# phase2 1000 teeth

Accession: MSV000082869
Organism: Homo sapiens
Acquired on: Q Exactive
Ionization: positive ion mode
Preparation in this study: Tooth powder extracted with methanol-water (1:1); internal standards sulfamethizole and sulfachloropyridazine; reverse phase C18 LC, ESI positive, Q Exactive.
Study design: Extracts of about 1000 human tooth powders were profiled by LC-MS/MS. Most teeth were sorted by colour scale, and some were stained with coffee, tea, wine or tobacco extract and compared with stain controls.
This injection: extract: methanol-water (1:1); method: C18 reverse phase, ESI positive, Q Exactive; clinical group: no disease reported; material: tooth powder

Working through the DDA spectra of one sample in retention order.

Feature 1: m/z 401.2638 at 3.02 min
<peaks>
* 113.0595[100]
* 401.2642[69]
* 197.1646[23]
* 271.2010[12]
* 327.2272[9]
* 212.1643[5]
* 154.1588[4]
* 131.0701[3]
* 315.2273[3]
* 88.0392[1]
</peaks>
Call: C20H37N2O6+; most likely C20H36N2O6 as [M+H]+. No structure assigned. Class: Carboxylic acids and derivatives.
Peak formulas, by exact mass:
- m/z 401.2642 C20H37N2O6+ precursor
- m/z 327.2272 C17H31N2O4+ (loss of C3H6O2)
- m/z 271.2010 C14H27N2O3+
- m/z 212.1643 C12H22NO2+
- m/z 197.1646 C11H21N2O+
- m/z 113.0595 C6H9O2+

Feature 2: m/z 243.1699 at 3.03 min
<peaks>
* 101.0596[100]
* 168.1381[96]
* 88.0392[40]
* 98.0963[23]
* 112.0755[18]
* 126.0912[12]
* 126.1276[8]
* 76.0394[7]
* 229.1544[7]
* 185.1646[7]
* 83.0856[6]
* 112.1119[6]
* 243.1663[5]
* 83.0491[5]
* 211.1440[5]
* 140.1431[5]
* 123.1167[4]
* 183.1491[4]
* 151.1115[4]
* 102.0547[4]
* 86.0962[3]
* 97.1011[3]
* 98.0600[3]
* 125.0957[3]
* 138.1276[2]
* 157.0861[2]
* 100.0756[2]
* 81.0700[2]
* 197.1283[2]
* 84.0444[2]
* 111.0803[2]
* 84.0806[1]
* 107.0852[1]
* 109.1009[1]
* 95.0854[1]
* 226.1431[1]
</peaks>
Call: Ion formula C12H23N2O3+; adduct and structure open.
Peak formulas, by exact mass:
- m/z 229.1544 C11H21N2O3+ (loss of CH2)
- m/z 211.1440 C11H19N2O2+ (loss of CH4O)
- m/z 185.1646 C10H21N2O+ (loss of C2H2O2)
- m/z 183.1491 C10H19N2O+ (loss of C2H4O2)
- m/z 168.1381 C10H18NO+ (loss of C2H5NO2)
- m/z 151.1115 C10H15O+ (loss of C2H8N2O2)
- m/z 140.1431 C9H18N+
- m/z 126.1276 C8H16N+
- m/z 126.0912 C7H12NO+
- m/z 123.1167 C9H15+
- m/z 112.1119 C7H14N+
- m/z 112.0755 C6H10NO+
- m/z 101.0596 C5H9O2+
- m/z 98.0963 C6H12N+
- m/z 88.0392 C3H6NO2+
- m/z 83.0856 C6H11+
- m/z 83.0491 C5H7O+
- m/z 76.0394 C2H6NO2+

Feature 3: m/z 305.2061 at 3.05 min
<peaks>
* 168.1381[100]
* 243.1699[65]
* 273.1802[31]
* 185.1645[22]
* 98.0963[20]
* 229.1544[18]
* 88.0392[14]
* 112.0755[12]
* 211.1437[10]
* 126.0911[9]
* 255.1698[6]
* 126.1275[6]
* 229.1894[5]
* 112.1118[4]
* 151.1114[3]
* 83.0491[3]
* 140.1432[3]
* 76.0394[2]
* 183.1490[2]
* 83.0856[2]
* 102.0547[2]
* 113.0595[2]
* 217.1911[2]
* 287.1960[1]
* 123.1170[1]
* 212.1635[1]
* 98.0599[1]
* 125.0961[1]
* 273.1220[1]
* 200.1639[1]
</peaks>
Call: C14H29N2O5+; most likely C14H28N2O5 as [M+H]+. No structure assigned. Class: Carboxylic acids and derivatives.
Peak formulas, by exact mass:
- m/z 273.1802 C13H25N2O4+ (loss of CH4O)
- m/z 255.1698 C13H23N2O3+ (loss of CH6O2)
- m/z 243.1699 C12H23N2O3+ (loss of C2H6O2)
- m/z 229.1544 C11H21N2O3+ (loss of C3H8O2)
- m/z 211.1437 C11H19N2O2+ (loss of C3H10O3)
- m/z 185.1645 C10H21N2O+
- m/z 168.1381 C10H18NO+
- m/z 126.1275 C8H16N+
- m/z 126.0911 C7H12NO+
- m/z 112.0755 C6H10NO+
- m/z 98.0963 C6H12N+
- m/z 88.0392 C3H6NO2+

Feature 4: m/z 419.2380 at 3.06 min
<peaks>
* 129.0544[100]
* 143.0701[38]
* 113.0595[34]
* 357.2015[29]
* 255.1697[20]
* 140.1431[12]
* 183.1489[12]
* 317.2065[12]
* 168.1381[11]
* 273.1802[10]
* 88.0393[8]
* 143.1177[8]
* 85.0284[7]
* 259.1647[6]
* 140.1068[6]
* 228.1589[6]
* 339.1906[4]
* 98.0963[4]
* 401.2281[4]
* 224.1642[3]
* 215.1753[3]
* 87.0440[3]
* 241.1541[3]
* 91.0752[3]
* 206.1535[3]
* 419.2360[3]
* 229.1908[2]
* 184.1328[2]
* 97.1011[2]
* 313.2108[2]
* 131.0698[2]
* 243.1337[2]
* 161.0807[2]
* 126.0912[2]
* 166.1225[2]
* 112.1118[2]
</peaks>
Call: C19H35N2O8+; most likely C19H34N2O8 as [M+H]+. No structure assigned.
Peak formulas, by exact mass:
- m/z 419.2360 C19H35N2O8+ precursor
- m/z 357.2015 C17H29N2O6+ (loss of C2H6O2)
- m/z 339.1906 C17H27N2O5+ (loss of C2H8O3)
- m/z 317.2065 C15H29N2O5+
- m/z 273.1802 C13H25N2O4+
- m/z 259.1647 C12H23N2O4+
- m/z 255.1697 C13H23N2O3+
- m/z 228.1589 C12H22NO3+
- m/z 183.1489 C10H19N2O+
- m/z 168.1381 C10H18NO+
- m/z 143.1177 C7H15N2O+
- m/z 143.0701 C7H11O3+
- m/z 140.1431 C9H18N+
- m/z 140.1068 C8H14NO+
- m/z 129.0544 C6H9O3+
- m/z 113.0595 C6H9O2+
- m/z 88.0393 C3H6NO2+
- m/z 85.0284 C4H5O2+

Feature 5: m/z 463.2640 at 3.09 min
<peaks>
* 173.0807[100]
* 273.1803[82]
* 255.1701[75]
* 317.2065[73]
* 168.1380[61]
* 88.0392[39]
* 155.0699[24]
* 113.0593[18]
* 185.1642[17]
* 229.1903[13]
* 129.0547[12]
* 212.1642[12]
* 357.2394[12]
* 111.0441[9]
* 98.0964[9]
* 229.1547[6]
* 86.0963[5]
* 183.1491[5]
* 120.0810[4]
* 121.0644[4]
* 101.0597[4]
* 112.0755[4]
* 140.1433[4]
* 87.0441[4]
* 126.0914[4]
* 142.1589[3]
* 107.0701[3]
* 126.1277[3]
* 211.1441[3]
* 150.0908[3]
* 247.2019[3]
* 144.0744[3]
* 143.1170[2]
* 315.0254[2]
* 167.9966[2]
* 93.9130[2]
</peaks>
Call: C21H39N2O9+; most likely C21H38N2O9 as [M+H]+. No structure assigned.
Peak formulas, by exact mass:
- m/z 317.2065 C15H29N2O5+
- m/z 273.1803 C13H25N2O4+
- m/z 255.1701 C13H23N2O3+
- m/z 229.1903 C12H25N2O2+
- m/z 229.1547 C11H21N2O3+
- m/z 212.1642 C12H22NO2+
- m/z 185.1642 C10H21N2O+
- m/z 183.1491 C10H19N2O+
- m/z 173.0807 C8H13O4+
- m/z 168.1380 C10H18NO+
- m/z 155.0699 C8H11O3+
- m/z 129.0547 C6H9O3+
- m/z 121.0644 C8H9O+
- m/z 120.0810 C8H10N+
- m/z 113.0593 C6H9O2+
- m/z 111.0441 C6H7O2+
- m/z 101.0597 C5H9O2+
- m/z 98.0964 C6H12N+
- m/z 88.0392 C3H6NO2+
- m/z 86.0963 C5H12N+

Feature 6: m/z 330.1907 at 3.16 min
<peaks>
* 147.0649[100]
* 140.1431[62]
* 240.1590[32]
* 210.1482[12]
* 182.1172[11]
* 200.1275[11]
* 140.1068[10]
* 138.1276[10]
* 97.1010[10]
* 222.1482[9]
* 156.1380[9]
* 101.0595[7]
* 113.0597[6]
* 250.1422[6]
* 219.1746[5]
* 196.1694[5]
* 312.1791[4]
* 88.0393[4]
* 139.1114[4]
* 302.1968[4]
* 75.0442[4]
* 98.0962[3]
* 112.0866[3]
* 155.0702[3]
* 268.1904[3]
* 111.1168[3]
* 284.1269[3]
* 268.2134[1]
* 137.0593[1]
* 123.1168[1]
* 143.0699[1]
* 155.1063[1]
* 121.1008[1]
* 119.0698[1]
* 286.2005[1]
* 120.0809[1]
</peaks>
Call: Ion formula C16H28NO6+; adduct and structure open.
Peak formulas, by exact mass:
- m/z 312.1791 C16H26NO5+ (loss of H2O)
- m/z 240.1590 C13H22NO3+ (loss of C3H6O3)
- m/z 222.1482 C13H20NO2+
- m/z 219.1746 C15H23O+
- m/z 210.1482 C12H20NO2+
- m/z 200.1275 C10H18NO3+
- m/z 196.1694 C12H22NO+
- m/z 182.1172 C10H16NO2+
- m/z 156.1380 C9H18NO+
- m/z 147.0649 C6H11O4+
- m/z 140.1431 C9H18N+
- m/z 140.1068 C8H14NO+
- m/z 138.1276 C9H16N+
- m/z 113.0597 C6H9O2+
- m/z 101.0595 C5H9O2+
- m/z 97.1010 C7H13+
- m/z 88.0393 C3H6NO2+

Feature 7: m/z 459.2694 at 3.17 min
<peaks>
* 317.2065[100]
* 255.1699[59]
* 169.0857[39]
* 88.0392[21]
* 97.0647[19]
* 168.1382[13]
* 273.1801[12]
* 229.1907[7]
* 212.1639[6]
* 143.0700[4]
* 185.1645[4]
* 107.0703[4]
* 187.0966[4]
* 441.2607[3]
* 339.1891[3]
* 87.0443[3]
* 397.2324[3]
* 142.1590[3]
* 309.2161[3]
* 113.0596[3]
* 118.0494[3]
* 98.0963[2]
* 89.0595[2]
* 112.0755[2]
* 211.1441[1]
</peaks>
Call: C22H39N2O8+; most likely C22H38N2O8 as [M+H]+. No structure assigned.
Peak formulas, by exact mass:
- m/z 317.2065 C15H29N2O5+
- m/z 273.1801 C13H25N2O4+
- m/z 255.1699 C13H23N2O3+
- m/z 229.1907 C12H25N2O2+
- m/z 212.1639 C12H22NO2+
- m/z 187.0966 C9H15O4+
- m/z 185.1645 C10H21N2O+
- m/z 169.0857 C9H13O3+
- m/z 168.1382 C10H18NO+
- m/z 143.0700 C7H11O3+
- m/z 107.0703 C4H11O3+
- m/z 97.0647 C6H9O+
- m/z 88.0392 C3H6NO2+

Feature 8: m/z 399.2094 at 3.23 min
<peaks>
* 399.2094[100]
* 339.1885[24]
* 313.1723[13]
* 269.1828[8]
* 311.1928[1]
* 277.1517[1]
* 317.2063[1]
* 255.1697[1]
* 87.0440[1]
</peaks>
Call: C17H32N2NaO7+; most likely C17H32N2O7 as [M+Na]+. No structure assigned. Class: Carboxylic acids and derivatives.
Peak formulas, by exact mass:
- m/z 399.2094 C17H32N2NaO7+ precursor
- m/z 339.1885 C15H28N2NaO5+ (loss of C2H4O2)
- m/z 313.1723 C13H26N2NaO5+ (loss of C4H6O2)
- m/z 311.1928 C14H28N2NaO4+ (loss of C3H4O3)
- m/z 269.1828 C12H26N2NaO3+

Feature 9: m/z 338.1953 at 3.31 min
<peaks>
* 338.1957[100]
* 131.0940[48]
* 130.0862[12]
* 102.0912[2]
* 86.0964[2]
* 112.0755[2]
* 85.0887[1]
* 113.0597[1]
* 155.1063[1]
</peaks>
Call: Ion formula probably C18H28NO5+. This ion alone may not settle the call.
Peak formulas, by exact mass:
- m/z 338.1957 C18H28NO5+ precursor
- m/z 130.0862 C6H12NO2+
- m/z 102.0912 C5H12NO+
- m/z 86.0964 C5H12N+

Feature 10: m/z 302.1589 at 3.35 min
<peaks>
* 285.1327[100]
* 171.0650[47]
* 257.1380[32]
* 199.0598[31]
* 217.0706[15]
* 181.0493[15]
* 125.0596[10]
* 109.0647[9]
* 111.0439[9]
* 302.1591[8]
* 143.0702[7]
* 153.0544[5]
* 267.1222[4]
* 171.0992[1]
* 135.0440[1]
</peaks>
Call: Ion formula C14H24NO6+; adduct and structure open.
Peak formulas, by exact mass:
- m/z 302.1591 C14H24NO6+ precursor
- m/z 285.1327 C14H21O6+ (loss of NH3)
- m/z 257.1380 C13H21O5+ (loss of CH3NO)
- m/z 217.0706 C9H13O6+ (loss of C5H11N)
- m/z 199.0598 C9H11O5+
- m/z 171.0650 C8H11O4+
- m/z 153.0544 C8H9O3+
- m/z 143.0702 C7H11O3+
- m/z 125.0596 C7H9O2+
- m/z 111.0439 C6H7O2+
- m/z 109.0647 C7H9O+

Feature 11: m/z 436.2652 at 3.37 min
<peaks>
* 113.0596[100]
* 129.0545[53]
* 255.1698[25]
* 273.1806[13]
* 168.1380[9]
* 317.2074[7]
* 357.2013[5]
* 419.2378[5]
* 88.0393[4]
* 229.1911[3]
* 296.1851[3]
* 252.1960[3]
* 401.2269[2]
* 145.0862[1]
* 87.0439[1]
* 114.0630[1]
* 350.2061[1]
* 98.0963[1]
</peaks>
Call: C19H38N3O8+; most likely C19H34N2O8 as [M+NH4]+. No structure assigned.
Peak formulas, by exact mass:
- m/z 419.2378 C19H35N2O8+ (loss of NH3)
- m/z 357.2013 C17H29N2O6+ (loss of C2H9NO2)
- m/z 317.2074 C15H29N2O5+
- m/z 273.1806 C13H25N2O4+
- m/z 255.1698 C13H23N2O3+
- m/z 168.1380 C10H18NO+
- m/z 129.0545 C6H9O3+
- m/z 113.0596 C6H9O2+
- m/z 88.0393 C3H6NO2+

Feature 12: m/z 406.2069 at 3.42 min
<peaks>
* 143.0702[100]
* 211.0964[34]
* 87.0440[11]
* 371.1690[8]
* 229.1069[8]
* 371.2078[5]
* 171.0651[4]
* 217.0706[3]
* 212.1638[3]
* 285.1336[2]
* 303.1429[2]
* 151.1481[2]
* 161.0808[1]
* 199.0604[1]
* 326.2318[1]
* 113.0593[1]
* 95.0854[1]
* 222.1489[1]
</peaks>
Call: C18H32NO9+; most likely C18H28O9 as [M+NH4]+. No structure assigned.
Peak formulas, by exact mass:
- m/z 371.1690 C18H27O8+ (loss of H2O + NH3)
- m/z 229.1069 C11H17O5+
- m/z 211.0964 C11H15O4+
- m/z 171.0651 C8H11O4+
- m/z 143.0702 C7H11O3+
- m/z 87.0440 C4H7O2+

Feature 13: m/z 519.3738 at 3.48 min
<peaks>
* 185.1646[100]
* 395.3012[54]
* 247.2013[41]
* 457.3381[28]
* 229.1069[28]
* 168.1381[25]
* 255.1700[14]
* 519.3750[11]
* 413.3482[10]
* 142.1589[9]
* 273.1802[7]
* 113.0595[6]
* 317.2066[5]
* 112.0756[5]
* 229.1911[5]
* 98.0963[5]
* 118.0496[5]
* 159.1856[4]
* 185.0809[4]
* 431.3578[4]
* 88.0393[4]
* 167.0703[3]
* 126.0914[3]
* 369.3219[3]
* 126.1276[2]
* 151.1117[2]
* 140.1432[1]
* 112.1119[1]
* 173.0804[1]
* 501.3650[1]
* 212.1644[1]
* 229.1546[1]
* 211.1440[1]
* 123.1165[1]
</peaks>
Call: C25H51N4O7+; most likely C25H50N4O7 as [M+H]+. No structure assigned. Class: Carboxylic acids and derivatives.
Ranked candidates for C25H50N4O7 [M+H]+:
- 20% O=C(NCCCCCCCCCNC(=O)OCCO)NCCCCCCCCCNC(=O)OCCO (in silico)
- 80% none of these
Peak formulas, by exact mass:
- m/z 519.3750 C25H51N4O7+ precursor
- m/z 457.3381 C23H45N4O5+ (loss of C2H6O2)
- m/z 413.3482 C22H45N4O3+
- m/z 395.3012 C20H43O7+
- m/z 317.2066 C15H29N2O5+
- m/z 273.1802 C13H25N2O4+
- m/z 255.1700 C13H23N2O3+
- m/z 247.2013 C12H27N2O3+
- m/z 229.1911 C12H25N2O2+
- m/z 229.1069 C11H17O5+
- m/z 185.1646 C10H21N2O+
- m/z 168.1381 C10H18NO+
- m/z 159.1856 C9H23N2+
- m/z 142.1589 C9H20N+
- m/z 118.0496 C4H8NO3+
- m/z 113.0595 C6H9O2+
- m/z 112.0756 C6H10NO+
- m/z 98.0963 C6H12N+

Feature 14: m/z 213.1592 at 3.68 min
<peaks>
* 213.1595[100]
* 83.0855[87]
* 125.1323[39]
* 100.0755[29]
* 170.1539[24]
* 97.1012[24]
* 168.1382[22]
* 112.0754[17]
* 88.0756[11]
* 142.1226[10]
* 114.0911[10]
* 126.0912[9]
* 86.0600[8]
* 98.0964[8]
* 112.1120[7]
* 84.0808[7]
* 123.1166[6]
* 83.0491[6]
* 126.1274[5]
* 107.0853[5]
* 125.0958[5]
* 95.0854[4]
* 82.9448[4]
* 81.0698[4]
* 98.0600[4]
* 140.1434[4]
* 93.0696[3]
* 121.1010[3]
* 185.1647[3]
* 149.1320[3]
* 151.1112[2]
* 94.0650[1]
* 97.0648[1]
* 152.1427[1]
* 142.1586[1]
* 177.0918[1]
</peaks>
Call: C11H21N2O2+; most likely C11H20N2O2 as [M+H]+. No structure assigned.
Peak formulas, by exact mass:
- m/z 213.1595 C11H21N2O2+ precursor
- m/z 170.1539 C10H20NO+ (loss of HNCO)
- m/z 168.1382 C10H18NO+ (loss of CH3NO)
- m/z 142.1226 C8H16NO+ (loss of C3H5NO)
- m/z 140.1434 C9H18N+ (loss of C2H3NO2)
- m/z 126.1274 C8H16N+ (loss of C3H5NO2)
- m/z 126.0912 C7H12NO+ (loss of C4H9NO)
- m/z 125.1323 C9H17+ (loss of C2H4N2O2)
- m/z 125.0958 C8H13O+ (loss of C3H8N2O)
- m/z 123.1166 C9H15+ (loss of C2H6N2O2)
- m/z 114.0911 C6H12NO+ (loss of C5H9NO)
- m/z 112.1120 C7H14N+
- m/z 112.0754 C6H10NO+
- m/z 107.0853 C8H11+
- m/z 100.0755 C5H10NO+
- m/z 98.0964 C6H12N+
- m/z 98.0600 C5H8NO+
- m/z 97.1012 C7H13+
- m/z 95.0854 C7H11+
- m/z 88.0756 C4H10NO+
- m/z 86.0600 C4H8NO+
- m/z 84.0808 C5H10N+
- m/z 83.0855 C6H11+
- m/z 83.0491 C5H7O+
- m/z 81.0698 C6H9+

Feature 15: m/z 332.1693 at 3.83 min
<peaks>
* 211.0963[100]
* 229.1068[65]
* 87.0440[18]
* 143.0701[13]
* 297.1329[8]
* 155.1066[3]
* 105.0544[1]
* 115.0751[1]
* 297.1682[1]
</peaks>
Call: Ion formula C15H26NO7+; adduct and structure open.
Peak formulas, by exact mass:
- m/z 297.1329 C15H21O6+ (loss of H2O + NH3)
- m/z 229.1068 C11H17O5+
- m/z 211.0963 C11H15O4+
- m/z 143.0701 C7H11O3+
- m/z 87.0440 C4H7O2+

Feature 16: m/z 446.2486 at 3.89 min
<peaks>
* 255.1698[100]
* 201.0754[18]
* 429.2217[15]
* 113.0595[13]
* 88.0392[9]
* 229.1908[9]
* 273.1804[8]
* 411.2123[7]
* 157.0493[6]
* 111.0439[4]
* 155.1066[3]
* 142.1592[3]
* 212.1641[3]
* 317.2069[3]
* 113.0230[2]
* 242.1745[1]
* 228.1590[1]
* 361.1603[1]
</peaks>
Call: Ion formula C20H36N3O8+; adduct and structure open.
Peak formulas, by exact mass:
- m/z 429.2217 C20H33N2O8+ (loss of NH3)
- m/z 411.2123 C20H31N2O7+ (loss of H2O + NH3)
- m/z 273.1804 C13H25N2O4+
- m/z 255.1698 C13H23N2O3+
- m/z 229.1908 C12H25N2O2+
- m/z 201.0754 C9H13O5+
- m/z 157.0493 C7H9O4+
- m/z 113.0595 C6H9O2+
- m/z 88.0392 C3H6NO2+

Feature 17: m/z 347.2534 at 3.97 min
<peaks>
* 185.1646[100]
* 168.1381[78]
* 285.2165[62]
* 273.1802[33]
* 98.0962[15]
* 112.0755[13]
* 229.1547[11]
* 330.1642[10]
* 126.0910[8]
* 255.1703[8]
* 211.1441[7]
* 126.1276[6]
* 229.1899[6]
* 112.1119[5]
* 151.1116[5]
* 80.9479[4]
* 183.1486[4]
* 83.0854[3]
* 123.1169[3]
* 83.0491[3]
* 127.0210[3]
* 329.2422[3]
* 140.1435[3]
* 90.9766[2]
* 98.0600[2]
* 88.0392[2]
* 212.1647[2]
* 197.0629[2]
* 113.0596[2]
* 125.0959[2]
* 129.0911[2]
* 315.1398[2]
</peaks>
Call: C17H35N2O5+; most likely C17H34N2O5 as [M+H]+. No structure assigned. Class: Carboxylic acids and derivatives.
Peak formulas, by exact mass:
- m/z 285.2165 C15H29N2O3+ (loss of C2H6O2)
- m/z 273.1802 C13H25N2O4+ (loss of C4H10O)
- m/z 229.1899 C12H25N2O2+
- m/z 229.1547 C11H21N2O3+
- m/z 185.1646 C10H21N2O+
- m/z 168.1381 C10H18NO+
- m/z 151.1116 C10H15O+
- m/z 126.1276 C8H16N+
- m/z 126.0910 C7H12NO+
- m/z 112.1119 C7H14N+
- m/z 112.0755 C6H10NO+
- m/z 98.0962 C6H12N+

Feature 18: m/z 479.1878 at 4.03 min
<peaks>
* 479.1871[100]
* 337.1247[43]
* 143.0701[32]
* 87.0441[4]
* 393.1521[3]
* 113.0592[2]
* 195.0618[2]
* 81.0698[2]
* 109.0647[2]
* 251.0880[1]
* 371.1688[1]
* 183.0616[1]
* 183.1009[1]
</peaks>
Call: C22H32NaO10+; most likely C22H32O10 as [M+Na]+. No structure assigned.
Ranked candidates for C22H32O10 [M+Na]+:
- 8% C=C(C)C(=O)OCC(O)COC(=O)C1CCCCC1C(=O)OCC(O)COC(=O)C(=C)C
- 4% C=C(C)C(=O)OCC(O)COC(=O)C1CCC(C(=O)OCC(O)COC(=O)C(=C)C)CC1
- 3% C=C(C)C(=O)OCC(O)COC(=O)C(=C)CC(C)(C)C(=O)OCC(O)COC(=O)C(=C)C
- 85% none of these
Peak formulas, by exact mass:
- m/z 479.1871 C22H32NaO10+ precursor
- m/z 337.1247 C15H22NaO7+
- m/z 195.0618 C8H12NaO4+
- m/z 143.0701 C7H11O3+
- m/z 113.0592 C6H9O2+
- m/z 87.0441 C4H7O2+
